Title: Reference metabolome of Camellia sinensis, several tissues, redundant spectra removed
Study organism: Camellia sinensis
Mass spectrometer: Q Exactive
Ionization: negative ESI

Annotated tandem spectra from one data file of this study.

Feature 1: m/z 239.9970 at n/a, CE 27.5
59.0138;3
96.9600;14 HO4S-
116.0506;100 C8H6N-
117.0538;2
160.0403;83 C9H6NO2- (SO3 lost)
161.0434;3
180.0595;2
196.0071;11 C8H6NO3S- (CO2 lost)
239.9969;57 C9H6NO5S- precursor
-> C9H6NO5S-; most likely C9H7NO5S as [M-H]-. No structure assigned. Class: Indoles and derivatives. (p = 0.99).
Structure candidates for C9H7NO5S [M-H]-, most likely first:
  Indole-3-carboxilic acid-O-sulphate, O=C(OS(=O)(=O)O)c1c[nH]c2ccccc12: 0.14
  sulfo indole-1-carboxylate, O=C(OS(=O)(=O)O)n1ccc2ccccc21: 0.09
  O=C(O)c1cn(S(=O)(=O)O)c2ccccc12 (in silico): 0.06
  sulfo 1H-indole-2-carboxylate, O=C(OS(=O)(=O)O)c1cc2ccccc2[nH]1: 0.05
  not listed: 0.66

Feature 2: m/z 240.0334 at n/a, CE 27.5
79.9573;7
80.9652;2
96.9601;7 HO4S-
116.0506;32 C8H6N-
130.0662;15 C9H8N-
142.0656;4
160.0405;24 C9H6NO2- (CH4O2S lost)
160.0767;100 C10H10NO- (SO3 lost)
161.0799;4
196.0071;2
240.0334;81 C10H10NO4S- precursor
-> Best formula C10H11NO4S as [M-H]-; not identified further.

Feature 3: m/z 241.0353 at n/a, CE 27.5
83.0138;4
95.0138;7 C5H3O2-
101.0246;2
111.0088;6 C5H3O3-
112.9883;2
123.0088;70
124.0125;2
127.0038;8 C5H3O4-
136.9879;7
138.0322;43 C7H6O3-•
139.0036;8
153.0195;4
153.0557;38 C8H9O3- (C2O4 lost)
154.0271;3
166.9984;55
181.0718;2
182.0220;70 C8H6O5-•
183.0256;2
197.0453;100 C9H9O5- (CO2 lost)
198.0490;3
199.0973;3
241.0349;37 C10H9O7- precursor
-> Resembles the [M-H]- spectrum of Syringic acid (COc1cc(C(=O)O)cc(OC)c1O, m/z 197.0455); the precursor differs by +CO2. Formula C10H10O7, [M-H]-. Treat the relationship as a lead only.

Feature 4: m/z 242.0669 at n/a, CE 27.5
59.0137;15 C2H3O2-
61.9883;19
82.0297;4
87.0087;8 C3H3O3-
95.0501;18 C6H7O-
98.0248;11 C4H4NO2-
107.0502;7 C7H7O-
110.0248;8 C5H4NO2-
112.0404;11 C5H6NO2-
112.0768;17 C6H10NO-
123.0325;14 C6H5NO2-•
136.0770;5 C8H10NO-
138.0560;44 C7H8NO2-
140.0720;8 C7H10NO2-
154.0509;29 C7H8NO3- (C3H4O3 lost)
156.0664;4 C7H10NO3- (C3H2O3 lost)
182.0458;35 C8H8NO4- (C2H4O2 lost)
196.0617;9 C9H10NO4- (CH2O2 lost)
198.0768;13 C9H12NO4- (CO2 lost)
200.0563;100 C8H10NO5- (C2H2O lost)
214.0717;4 C9H12NO5- (CO lost)
242.0666;38 C10H12NO6- precursor
-> Composition C10H12NO6-; not identified further. (p = 0.98)

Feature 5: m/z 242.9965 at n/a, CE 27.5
79.9573;31
91.0553;53 C7H7-
96.9601;10 HO4S-
135.0451;4
163.0400;100 C9H7O3- (SO3 lost)
164.0440;3
171.0120;13 C7H7O3S- (C2O3 lost)
203.9897;7
242.9964;17 C9H7O6S- precursor
-> C9H7O6S-; most likely C9H8O6S as [M-H]-. No structure assigned. (p = 0.99).
Structure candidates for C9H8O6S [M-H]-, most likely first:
  3-phenyl-2-sulfooxyprop-2-enoic acid, O=C(O)C(=Cc1ccccc1)OS(=O)(=O)O: 0.28
  2-oxo-3-phenyl-3-sulfopropanoic acid, O=C(O)C(=O)C(c1ccccc1)S(=O)(=O)O: 0.06
  O=C(O)C(=O)Cc1ccc(S(=O)(=O)O)cc1 (in silico): 0.04
  not listed: 0.62

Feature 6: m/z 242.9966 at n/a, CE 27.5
79.9574;4
91.0554;6 C7H7-
96.9600;9 HO4S-
119.0502;99 C8H7O-
120.0535;3
163.0400;100 C9H7O3- (SO3 lost)
164.0437;4
242.9967;27 C9H7O6S- precursor
-> C9H7O6S-; most likely C9H8O6S as [M-H]-. No structure assigned. Class: Cinnamic acids and derivatives. (p = 0.97)

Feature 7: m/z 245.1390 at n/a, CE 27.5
59.0137;40 C2H3O2-
79.9573;11
81.9531;3
127.1126;4 C8H15O-
155.1080;2
157.1233;17 C9H17O2- (C3H4O3 lost)
185.1180;16 C10H17O3- (C2H4O2 lost)
196.9796;4
203.1286;100 C10H19O4- (C2H2O lost)
203.9896;2
204.1317;3
204.9888;2
245.1387;7 C12H21O5- precursor
-> Composition C12H21O5-; not identified further. (p = 1.00)

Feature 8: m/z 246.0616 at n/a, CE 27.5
74.0247;70 C2H4NO2-
82.0297;19 C4H4NO-
83.0139;13 C4H3O2-
84.0090;24 C3H2NO2-
96.0455;100 C5H6NO-
98.0248;10 C4H4NO2-
112.0404;25 C5H6NO2-
112.0767;14 C6H10NO-
118.0511;27 C4H8NO3-
127.0035;13 C5H3O4-
138.0561;23 C7H8NO2-
140.0179;15
140.0351;33 C6H6NO3-
140.0716;30 C7H10NO2-
156.0302;60 C6H6NO4- (C3H6O3 lost)
156.0662;20 C7H10NO3- (C2H2O4 lost)
158.0461;12 C6H8NO4- (C3H4O3 lost)
184.0257;15 C7H6NO5- (C2H6O2 lost)
184.0611;59 C8H10NO4- (CH2O3 lost)
200.0562;66 C8H10NO5- (CH2O2 lost)
228.0512;98 C9H10NO6- (H2O lost)
246.0612;55 C9H12NO7- precursor
-> Composition C9H12NO7-; not identified further. (p = 0.99)
